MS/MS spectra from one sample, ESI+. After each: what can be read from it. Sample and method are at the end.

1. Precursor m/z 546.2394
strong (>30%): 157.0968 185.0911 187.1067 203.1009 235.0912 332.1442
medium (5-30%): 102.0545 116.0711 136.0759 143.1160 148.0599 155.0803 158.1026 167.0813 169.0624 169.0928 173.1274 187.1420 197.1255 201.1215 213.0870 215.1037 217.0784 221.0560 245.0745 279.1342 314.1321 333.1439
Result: C22H36N5O11+; most likely C22H35N5O11 as [M+H]+. No structure assigned. Eluted at 0.8 min.
Fragment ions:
- m/z 102.0545 C4H8NO2+
- m/z 116.0711 C5H10NO2+
- m/z 136.0759 C8H10NO+
- m/z 148.0599 C5H10NO4+
- m/z 155.0803 C7H11N2O2+
- m/z 157.0968 C7H13N2O2+
- m/z 167.0813 C8H11N2O2+
- m/z 173.1274 C8H17N2O2+
- m/z 185.0911 C8H13N2O3+
- m/z 187.1067 C8H15N2O3+
- m/z 213.0870 C9H13N2O4+
- m/z 221.0560 C10H9N2O4+
- m/z 235.0912 C8H15N2O6+
- m/z 279.1342 C14H19N2O4+
- m/z 314.1321 C13H20N3O6+
- m/z 332.1442 C13H22N3O7+
- m/z 333.1439 C17H21N2O5+
Ranked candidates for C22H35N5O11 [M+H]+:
- CC(C)C(NC(=O)C(N)CC(=O)O)C(=O)N1CCCC1C(=O)NC(CO)C(=O)NC(CCC(=O)O)C(=O)O (in silico) (22%)
- something else (78%)

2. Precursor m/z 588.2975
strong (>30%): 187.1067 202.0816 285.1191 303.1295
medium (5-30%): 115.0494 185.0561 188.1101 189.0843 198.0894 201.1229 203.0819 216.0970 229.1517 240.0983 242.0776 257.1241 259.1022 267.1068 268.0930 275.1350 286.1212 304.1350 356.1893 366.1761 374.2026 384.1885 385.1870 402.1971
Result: C24H42N7O10+; most likely C24H41N7O10 as [M+H]+. No structure assigned. Class: Carboxylic acids and derivatives. Eluted at 0.8 min.
Fragment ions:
- m/z 115.0494 C4H7N2O2+
- m/z 187.1067 C8H15N2O3+
- m/z 201.1229 C9H17N2O3+
- m/z 202.0816 C7H12N3O4+
- m/z 203.0819 C11H11N2O2+
- m/z 216.0970 C8H14N3O4+
- m/z 275.1350 C10H19N4O5+
- m/z 402.1971 C16H28N5O7+

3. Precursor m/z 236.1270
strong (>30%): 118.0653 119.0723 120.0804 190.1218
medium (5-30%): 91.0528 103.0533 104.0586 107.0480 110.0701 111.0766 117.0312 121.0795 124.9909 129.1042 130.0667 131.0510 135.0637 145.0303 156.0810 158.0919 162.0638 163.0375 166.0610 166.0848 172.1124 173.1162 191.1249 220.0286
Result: C13H18NO3+; most likely C13H17NO3 as [M+H]+. No structure assigned. Class: Carboxylic acids and derivatives. Eluted at 1.0 min.
Fragment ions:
- m/z 103.0533 C8H7+
- m/z 107.0480 C7H7O+
- m/z 118.0653 C8H8N+
- m/z 119.0723 C8H9N+•
- m/z 120.0804 C8H10N+
- m/z 156.0810 C11H10N+ (loss of C2H8O3)
- m/z 163.0375 C9H7O3+ (loss of C4H11N)
- m/z 166.0610 C9H10O3+•
- m/z 166.0848 C9H12NO2+ (loss of C4H6O)
- m/z 172.1124 C12H14N+ (loss of CH2O2 + H2O)
- m/z 190.1218 C12H16NO+ (loss of CH2O2)
Ranked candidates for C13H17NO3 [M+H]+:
- CC(=O)C(C)NC(Cc1ccccc1)C(=O)O (in silico) (10%)
- O=C(O)C(Cc1ccccc1)NCC=CCO (in silico) (5%)
- something else (85%)

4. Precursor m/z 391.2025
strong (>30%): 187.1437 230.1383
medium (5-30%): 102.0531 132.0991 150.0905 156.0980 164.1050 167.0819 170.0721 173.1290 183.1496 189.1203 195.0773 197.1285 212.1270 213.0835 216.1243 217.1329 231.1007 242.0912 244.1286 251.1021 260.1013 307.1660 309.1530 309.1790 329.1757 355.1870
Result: Unassigned. Eluted at 1.4 min.

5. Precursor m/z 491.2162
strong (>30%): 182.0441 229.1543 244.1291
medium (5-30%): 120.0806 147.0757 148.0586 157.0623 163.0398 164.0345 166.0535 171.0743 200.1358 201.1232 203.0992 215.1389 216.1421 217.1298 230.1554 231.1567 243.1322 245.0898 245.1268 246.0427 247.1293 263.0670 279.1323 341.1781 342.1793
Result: C20H35N4O8S+; most likely C20H34N4O8S as [M+H]+. No structure assigned. Class: Polypeptides. Eluted at 1.4 min.
Fragment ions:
- m/z 120.0806 C8H10N+
- m/z 147.0757 C5H11N2O3+
- m/z 164.0345 C8H6NO3+
- m/z 166.0535 C5H12NO3S+
- m/z 182.0441 C8H8NO4+
- m/z 201.1232 C9H17N2O3+
- m/z 215.1389 C10H19N2O3+
- m/z 217.1298 C8H17N4O3+
- m/z 229.1543 C11H21N2O3+
- m/z 243.1322 C11H19N2O4+
- m/z 244.1291 C10H18N3O4+
- m/z 245.1268 C14H17N2O2+
- m/z 246.0427 C9H12NO5S+
- m/z 247.1293 C10H19N2O5+
- m/z 263.0670 C12H11N2O5+
- m/z 279.1323 C14H19N2O4+

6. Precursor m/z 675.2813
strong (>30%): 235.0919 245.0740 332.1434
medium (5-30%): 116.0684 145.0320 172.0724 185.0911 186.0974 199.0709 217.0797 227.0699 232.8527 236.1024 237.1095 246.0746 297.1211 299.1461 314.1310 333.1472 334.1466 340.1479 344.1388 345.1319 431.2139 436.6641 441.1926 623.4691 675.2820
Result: C27H43N6O14+; most likely C27H42N6O14 as [M+H]+. No structure assigned. Class: Polypeptides. Eluted at 1.5 min.
Fragment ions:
- m/z 185.0911 C8H13N2O3+
- m/z 217.0797 C6H11N5O4+•
- m/z 227.0699 C14H11O3+
- m/z 236.1024 C11H14N3O3+
- m/z 237.1095 C9H13N6O2+
- m/z 314.1310 C8H20N5O8+
- m/z 675.2820 C27H43N6O14+ (precursor)

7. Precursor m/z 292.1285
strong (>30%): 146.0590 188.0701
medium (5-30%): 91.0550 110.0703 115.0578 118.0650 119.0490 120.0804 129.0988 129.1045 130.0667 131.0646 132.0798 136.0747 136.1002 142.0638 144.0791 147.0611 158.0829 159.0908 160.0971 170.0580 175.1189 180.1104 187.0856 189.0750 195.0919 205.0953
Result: The ion is C14H18N3O4+. Class: Carboxylic acids and derivatives. Eluted at 1.6 min.
Fragment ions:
- m/z 91.0550 C7H7+
- m/z 110.0703 C5H8N3+
- m/z 118.0650 C8H8N+
- m/z 119.0490 C8H7O+
- m/z 120.0804 C8H10N+
- m/z 132.0798 C9H10N+
- m/z 136.0747 C8H10NO+
- m/z 142.0638 C10H8N+
- m/z 146.0590 C9H8NO+
- m/z 158.0829 C10H10N2+•
- m/z 159.0908 C10H11N2+
- m/z 187.0856 C11H11N2O+
- m/z 188.0701 C11H10NO2+
- m/z 195.0919 C13H11N2+ (loss of CH7NO4)
- m/z 205.0953 C11H13N2O2+ (loss of C3H5NO2)
Ranked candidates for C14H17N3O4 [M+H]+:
- NC(CO)C(=O)NC(Cc1c[nH]c2ccccc12)C(=O)O (30%)
- Trp-Ser, NC(Cc1c[nH]c2ccccc12)C(=O)NC(CO)C(=O)O (3%)
- something else (67%)

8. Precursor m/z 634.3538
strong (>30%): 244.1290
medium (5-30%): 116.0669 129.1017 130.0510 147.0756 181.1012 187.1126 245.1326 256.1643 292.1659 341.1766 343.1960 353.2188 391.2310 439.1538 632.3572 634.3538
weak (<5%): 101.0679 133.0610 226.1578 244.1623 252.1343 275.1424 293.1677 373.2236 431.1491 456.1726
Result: C30H48N7O8+; most likely C30H47N7O8 as [M+H]+. No structure assigned. Class: Carboxylic acids and derivatives. Eluted at 2.3 min.
Fragment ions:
- m/z 129.1017 C6H13N2O+
- m/z 133.0610 C4H9N2O3+
- m/z 147.0756 C5H11N2O3+
- m/z 181.1012 C14H13+
- m/z 187.1126 C13H15O+
- m/z 226.1578 C16H20N+
- m/z 252.1343 C12H18N3O3+
- m/z 256.1643 C12H22N3O3+
- m/z 275.1424 C20H19O+
- m/z 292.1659 C15H22N3O3+
- m/z 343.1960 C15H27N4O5+
- m/z 353.2188 C17H29N4O4+
- m/z 439.1538 C17H23N6O8+
- m/z 634.3538 C30H48N7O8+ (precursor)
Ranked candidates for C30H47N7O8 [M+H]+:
- CC(C)C(NC(=O)C(CCCCN)NC(=O)C(N)Cc1ccc(O)cc1)C(=O)N1CCCC1C(=O)NC(CCC(N)=O)C(=O)O (in silico) (21%)
- CC(C)C(NC(=O)C(Cc1ccc(O)cc1)NC(=O)C(N)CCCCN)C(=O)N1CCCC1C(=O)NC(CCC(N)=O)C(=O)O (in silico) (4%)
- something else (75%)

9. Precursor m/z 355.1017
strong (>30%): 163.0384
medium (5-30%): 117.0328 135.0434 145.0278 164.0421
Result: Putatively Chlorogenic Acid (C16H18O9, [M+H]+): C1C(O)C(O)C(OC(=O)C=Cc2ccc(O)c(O)c2)CC1(O)C(=O)O Could also be Cryptochlorogenic acid (O=C(C=Cc1ccc(O)c(O)c1)OC1C(O)CC(O)(C(=O)O)CC1O). (Organooxygen compounds). Eluted at 2.4 min.
Fragment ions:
- m/z 117.0328 C8H5O+
- m/z 135.0434 C8H7O2+
- m/z 145.0278 C9H5O2+
- m/z 163.0384 C9H7O3+

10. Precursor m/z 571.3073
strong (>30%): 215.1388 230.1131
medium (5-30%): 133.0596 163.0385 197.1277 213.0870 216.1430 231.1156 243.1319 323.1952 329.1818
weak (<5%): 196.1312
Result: C25H43N6O9+; most likely C25H42N6O9 as [M+H]+. No structure assigned. Eluted at 2.6 min.
Fragment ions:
- m/z 133.0596 C4H9N2O3+
- m/z 163.0385 C9H7O3+
- m/z 197.1277 C10H17N2O2+
- m/z 215.1388 C10H19N2O3+
- m/z 230.1131 C9H16N3O4+
- m/z 323.1952 C17H27N2O4+
Ranked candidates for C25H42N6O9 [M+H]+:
- CCC(C)C(NC(=O)C(N)CCC(=O)O)C(=O)NC(C(=O)N1CCCC1C(=O)NC(CC(N)=O)C(=O)O)C(C)C (49%)
- something else (51%)

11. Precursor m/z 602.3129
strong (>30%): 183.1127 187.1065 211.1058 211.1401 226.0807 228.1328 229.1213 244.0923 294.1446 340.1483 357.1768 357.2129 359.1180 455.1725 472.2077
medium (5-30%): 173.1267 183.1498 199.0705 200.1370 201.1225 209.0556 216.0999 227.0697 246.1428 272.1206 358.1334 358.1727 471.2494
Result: C25H44N7O10+; most likely C25H43N7O10 as [M+H]+. No structure assigned. Eluted at 3.1 min.
Fragment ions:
- m/z 183.1127 C9H15N2O2+
- m/z 183.1498 C10H19N2O+
- m/z 187.1065 C8H15N2O3+
- m/z 199.0705 C8H11N2O4+
- m/z 201.1225 C9H17N2O3+
- m/z 211.1401 C6H19N4O4+
- m/z 226.0807 C9H12N3O4+
- m/z 227.0697 C14H11O3+
- m/z 228.1328 C10H18N3O3+
- m/z 229.1213 C15H17O2+
- m/z 340.1483 C15H22N3O6+
- m/z 358.1334 C13H20N5O7+
- m/z 359.1180 C13H19N4O8+
- m/z 455.1725 C17H25N7O8+•

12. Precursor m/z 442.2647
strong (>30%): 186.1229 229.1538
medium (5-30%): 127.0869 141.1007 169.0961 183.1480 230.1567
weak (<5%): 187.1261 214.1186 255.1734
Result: C20H36N5O6+; most likely C20H35N5O6 as [M+H]+. No structure assigned. Eluted at 3.2 min.
Fragment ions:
- m/z 127.0869 C6H11N2O+
- m/z 169.0961 C8H13N2O2+
- m/z 183.1480 C10H19N2O+
- m/z 186.1229 C8H16N3O2+
- m/z 214.1186 C9H16N3O3+
- m/z 229.1538 C11H21N2O3+
Ranked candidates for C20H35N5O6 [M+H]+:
- CCC(C)C(NC(=O)C1CCCN1C(=O)C(NC(=O)C(N)CC(N)=O)C(C)C)C(=O)O (in silico) (12%)
- CC(C)CC(NC(=O)C1CCCN1C(=O)C(NC(=O)C(N)CC(N)=O)C(C)C)C(=O)O (in silico) (6%)
- something else (82%)

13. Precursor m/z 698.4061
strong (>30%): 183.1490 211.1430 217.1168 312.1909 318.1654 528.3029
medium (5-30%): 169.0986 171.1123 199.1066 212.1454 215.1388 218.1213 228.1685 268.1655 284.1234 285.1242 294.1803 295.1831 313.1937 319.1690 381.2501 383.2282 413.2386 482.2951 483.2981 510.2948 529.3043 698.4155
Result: C32H56N7O10+; most likely C32H55N7O10 as [M+H]+. No structure assigned. Class: Polypeptides. Eluted at 3.2 min.
Fragment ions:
- m/z 171.1123 C8H15N2O2+
- m/z 183.1490 C10H19N2O+
- m/z 199.1066 C9H15N2O3+
- m/z 211.1430 C11H19N2O2+
- m/z 215.1388 C10H19N2O3+
- m/z 217.1168 C9H17N2O4+
- m/z 268.1655 C13H22N3O3+
- m/z 294.1803 C15H24N3O3+
- m/z 510.2948 C29H40N3O5+

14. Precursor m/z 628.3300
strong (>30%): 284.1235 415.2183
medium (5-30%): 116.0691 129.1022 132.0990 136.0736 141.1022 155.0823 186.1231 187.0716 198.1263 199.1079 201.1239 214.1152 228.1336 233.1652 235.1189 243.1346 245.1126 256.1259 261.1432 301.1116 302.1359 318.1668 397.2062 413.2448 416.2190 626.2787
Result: C27H46N7O10+; most likely C27H45N7O10 as [M+H]+. No structure assigned. Eluted at 3.3 min.
Fragment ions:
- m/z 129.1022 C6H13N2O+
- m/z 141.1022 C7H13N2O+
- m/z 186.1231 C8H16N3O2+
- m/z 198.1263 C14H16N+
- m/z 199.1079 C9H15N2O3+
- m/z 201.1239 C9H17N2O3+
- m/z 228.1336 C10H18N3O3+
- m/z 233.1652 C14H21N2O+
- m/z 235.1189 C11H15N4O2+
- m/z 261.1432 C11H21N2O5+
- m/z 413.2448 C24H33N2O4+
- m/z 415.2183 C18H31N4O7+
Ranked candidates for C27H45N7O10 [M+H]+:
- CCC(C)C(NC(=O)C(CCC(=O)O)NC(=O)CNC(=O)C1CCCN1C(=O)C(NC(=O)C(N)CC(N)=O)C(C)C)C(=O)O (in silico) (8%)
- CC(C)CC(NC(=O)C(CCC(=O)O)NC(=O)CNC(=O)C1CCCN1C(=O)C(NC(=O)C(N)CC(N)=O)C(C)C)C(=O)O (in silico) (3%)
- something else (89%)

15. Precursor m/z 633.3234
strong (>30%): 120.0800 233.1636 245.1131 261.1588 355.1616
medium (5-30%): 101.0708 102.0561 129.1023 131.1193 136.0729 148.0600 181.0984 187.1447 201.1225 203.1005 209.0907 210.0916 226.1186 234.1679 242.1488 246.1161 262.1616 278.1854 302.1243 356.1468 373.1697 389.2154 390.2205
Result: C30H45N6O9+; most likely C30H44N6O9 as [M+H]+. No structure assigned. Class: Polypeptides. Eluted at 3.4 min.
Fragment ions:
- m/z 101.0708 C4H9N2O+
- m/z 120.0800 C8H10N+
- m/z 129.1023 C6H13N2O+
- m/z 148.0600 C5H10NO4+
- m/z 187.1447 C9H19N2O2+
- m/z 201.1225 C9H17N2O3+
- m/z 209.0907 C10H13N2O3+
- m/z 210.0916 C14H12NO+
- m/z 226.1186 C10H16N3O3+
- m/z 233.1636 C14H21N2O+
- m/z 242.1488 C11H20N3O3+
- m/z 261.1588 C15H21N2O2+
- m/z 278.1854 C15H24N3O2+
- m/z 355.1616 C15H23N4O6+
- m/z 373.1697 C15H25N4O7+
Ranked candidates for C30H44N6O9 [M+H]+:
- CC(C)CC(NC(=O)C(N)Cc1ccccc1)C(=O)NC(CCC(N)=O)C(=O)N1CCCC1C(=O)NC(CCC(=O)O)C(=O)O (in silico) (10%)
- CCC(C)C(NC(=O)C(N)Cc1ccccc1)C(=O)NC(CCC(N)=O)C(=O)N1CCCC1C(=O)NC(CCC(=O)O)C(=O)O (in silico) (3%)
- something else (87%)

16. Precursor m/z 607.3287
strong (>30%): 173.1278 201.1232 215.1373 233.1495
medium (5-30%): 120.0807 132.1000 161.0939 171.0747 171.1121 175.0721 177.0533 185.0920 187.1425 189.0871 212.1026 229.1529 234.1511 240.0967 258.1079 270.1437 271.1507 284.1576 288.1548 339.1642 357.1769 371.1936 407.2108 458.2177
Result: C25H47N6O11+; most likely C25H46N6O11 as [M+H]+. No structure assigned. Class: Carboxylic acids and derivatives. Eluted at 3.5 min.
Fragment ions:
- m/z 120.0807 C8H10N+
- m/z 171.1121 C8H15N2O2+
- m/z 173.1278 C8H17N2O2+
- m/z 177.0533 C10H9O3+
- m/z 185.0920 C8H13N2O3+
- m/z 201.1232 C9H17N2O3+
- m/z 212.1026 C9H14N3O3+
- m/z 240.0967 C10H14N3O4+
- m/z 258.1079 C10H16N3O5+
- m/z 270.1437 C12H20N3O4+
- m/z 288.1548 C12H22N3O5+

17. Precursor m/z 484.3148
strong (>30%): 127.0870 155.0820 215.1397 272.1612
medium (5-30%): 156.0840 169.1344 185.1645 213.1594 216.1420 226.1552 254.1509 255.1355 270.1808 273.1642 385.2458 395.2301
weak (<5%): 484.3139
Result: C23H42N5O6+; most likely C23H41N5O6 as [M+H]+. No structure assigned. Class: Polypeptides. Eluted at 3.5 min.
Fragment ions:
- m/z 127.0870 C6H11N2O+
- m/z 155.0820 C7H11N2O2+
- m/z 185.1645 C10H21N2O+
- m/z 213.1594 C11H21N2O2+
- m/z 215.1397 C10H19N2O3+
- m/z 226.1552 C11H20N3O2+
- m/z 270.1808 C13H24N3O3+
- m/z 484.3139 C23H42N5O6+ (precursor)
Ranked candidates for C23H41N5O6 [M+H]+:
- CC(C)CC(NC(=O)C(N)C(C)C)C(=O)NCC(=O)N1CCCC1C(=O)NC(C(=O)O)C(C)C (21%)
- CCC(C)C(NC(=O)C(N)C(C)C)C(=O)NCC(=O)N1CCCC1C(=O)NC(C(=O)O)C(C)C (in silico) (6%)
- CCC(C)C(N)C(=O)NC(C(=O)NCC(=O)N1CCCC1C(=O)NC(C(=O)O)C(C)C)C(C)C (in silico) (3%)
- something else (70%)

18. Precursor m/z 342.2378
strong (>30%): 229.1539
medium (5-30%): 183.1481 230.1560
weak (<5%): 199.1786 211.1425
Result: diprotin A, CCC(C)C(N)C(=O)N1CCCC1C(=O)NC(C(=O)O)C(C)CC or a close isomer (C17H31N3O4, [M+H]+). Eluted at 3.6 min.
Fragment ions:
- m/z 183.1481 C10H19N2O+
- m/z 211.1425 C11H19N2O2+
- m/z 229.1539 C11H21N2O3+
Ranked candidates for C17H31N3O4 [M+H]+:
- diprotin A, CCC(C)C(N)C(=O)N1CCCC1C(=O)NC(C(=O)O)C(C)CC (39%)
- Ile-Pro-Leu, CCC(C)C(N)C(=O)N1CCCC1C(=O)NC(CC(C)C)C(=O)O (6%)
- Leu-Pro-Ile, CCC(C)C(NC(=O)C1CCCN1C(=O)C(N)CC(C)C)C(=O)O (5%)
- something else (50%)

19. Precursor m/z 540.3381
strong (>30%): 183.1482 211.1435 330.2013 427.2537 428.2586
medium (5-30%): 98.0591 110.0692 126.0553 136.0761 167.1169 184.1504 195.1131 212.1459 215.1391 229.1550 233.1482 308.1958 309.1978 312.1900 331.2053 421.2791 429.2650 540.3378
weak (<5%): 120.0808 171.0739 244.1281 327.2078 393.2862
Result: C26H46N5O7+; most likely C26H45N5O7 as [M+H]+. No structure assigned. Class: Polypeptides. Eluted at 3.6 min.
Fragment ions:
- m/z 98.0591 C5H8NO+
- m/z 120.0808 C8H10N+
- m/z 126.0553 C6H8NO2+
- m/z 136.0761 C8H10NO+
- m/z 167.1169 C9H15N2O+
- m/z 183.1482 C10H19N2O+
- m/z 195.1131 C10H15N2O2+
- m/z 211.1435 C11H19N2O2+
- m/z 215.1391 C10H19N2O3+
- m/z 229.1550 C11H21N2O3+
- m/z 233.1482 C10H21N2O4+
- m/z 244.1281 C10H18N3O4+
- m/z 308.1958 C16H26N3O3+
- m/z 312.1900 C15H26N3O4+
- m/z 330.2013 C15H28N3O5+
- m/z 421.2791 C22H37N4O4+
- m/z 427.2537 C20H35N4O6+
- m/z 540.3378 C26H46N5O7+ (precursor)
Ranked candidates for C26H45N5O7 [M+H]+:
- CCC(C)C(N)C(=O)N1CCCC1C(=O)N1CCCC1C(=O)NC(CC(C)C)C(=O)NC(C(=O)O)C(C)O (46%)
- CCC(C)C(N)C(=O)N1CCCC1C(=O)N1CCCC1C(=O)NC(C(=O)NC(C(=O)O)C(C)O)C(C)CC (in silico) (4%)
- CC(C)CC(N)C(=O)N1CCCC1C(=O)N1CCCC1C(=O)NC(CC(C)C)C(=O)NC(C(=O)O)C(C)O (in silico) (3%)
- something else (47%)

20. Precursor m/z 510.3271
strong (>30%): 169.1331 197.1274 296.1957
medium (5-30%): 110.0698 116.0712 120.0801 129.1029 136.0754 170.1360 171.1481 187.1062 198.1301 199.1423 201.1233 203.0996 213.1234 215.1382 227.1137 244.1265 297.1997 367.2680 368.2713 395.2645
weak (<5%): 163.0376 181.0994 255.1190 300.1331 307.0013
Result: C25H44N5O6+; most likely C25H43N5O6 as [M+H]+. No structure assigned. Eluted at 3.6 min.
Fragment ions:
- m/z 116.0712 C5H10NO2+
- m/z 120.0801 C8H10N+
- m/z 129.1029 C6H13N2O+
- m/z 136.0754 C8H10NO+
- m/z 169.1331 C9H17N2O+
- m/z 171.1481 C9H19N2O+
- m/z 197.1274 C10H17N2O2+
- m/z 201.1233 C9H17N2O3+
- m/z 213.1234 C10H17N2O3+
- m/z 215.1382 C10H19N2O3+
- m/z 227.1137 C9H15N4O3+
- m/z 296.1957 C15H26N3O3+
- m/z 367.2680 C19H35N4O3+
- m/z 395.2645 C20H35N4O4+
Ranked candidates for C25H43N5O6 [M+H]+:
- CC(C)C(NC(=O)C1CCCN1)C(=O)NC(C(=O)NC(C(=O)N1CCCC1C(=O)O)C(C)C)C(C)C (in silico) (16%)
- CC(C)C(N)C(=O)NC(C(=O)N1CCCC1C(=O)NC(C(=O)N1CCCC1C(=O)O)C(C)C)C(C)C (8%)
- CC(C)C(N)C(=O)NC(C(=O)NC(C(=O)N1CCCC1C(=O)N1CCCC1C(=O)O)C(C)C)C(C)C (7%)
- something else (69%)

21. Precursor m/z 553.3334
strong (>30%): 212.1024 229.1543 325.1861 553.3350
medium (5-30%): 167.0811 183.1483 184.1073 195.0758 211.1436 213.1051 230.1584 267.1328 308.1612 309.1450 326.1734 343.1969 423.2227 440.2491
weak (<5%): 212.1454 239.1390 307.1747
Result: C26H45N6O7+; most likely C26H44N6O7 as [M+H]+. No structure assigned. Eluted at 3.7 min.
Fragment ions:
- m/z 167.0811 C8H11N2O2+
- m/z 183.1483 C10H19N2O+
- m/z 184.1073 C8H14N3O2+
- m/z 195.0758 C9H11N2O3+
- m/z 211.1436 C11H19N2O2+
- m/z 212.1024 C9H14N3O3+
- m/z 229.1543 C11H21N2O3+
- m/z 239.1390 C12H19N2O3+
- m/z 309.1450 C15H21N2O5+
- m/z 325.1861 C15H25N4O4+
- m/z 343.1969 C15H27N4O5+
- m/z 423.2227 C20H31N4O6+
- m/z 440.2491 C20H34N5O6+
- m/z 553.3350 C26H45N6O7+ (precursor)

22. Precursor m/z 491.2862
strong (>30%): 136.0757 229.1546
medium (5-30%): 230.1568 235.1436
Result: The ion is C25H39N4O6+. Eluted at 3.8 min.
Fragment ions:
- m/z 136.0757 C8H10NO+
- m/z 229.1546 C11H21N2O3+
- m/z 235.1436 C13H19N2O2+

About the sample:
Listed for the study as a whole: Homo sapiens, Rattus norvegicus
Instrument: maXis
Preparation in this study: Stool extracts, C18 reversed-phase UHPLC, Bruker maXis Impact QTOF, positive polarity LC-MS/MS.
Run details: material: stool; method: C18 RP-UHPLC, positive mode, Bruker maXis Impact
Title: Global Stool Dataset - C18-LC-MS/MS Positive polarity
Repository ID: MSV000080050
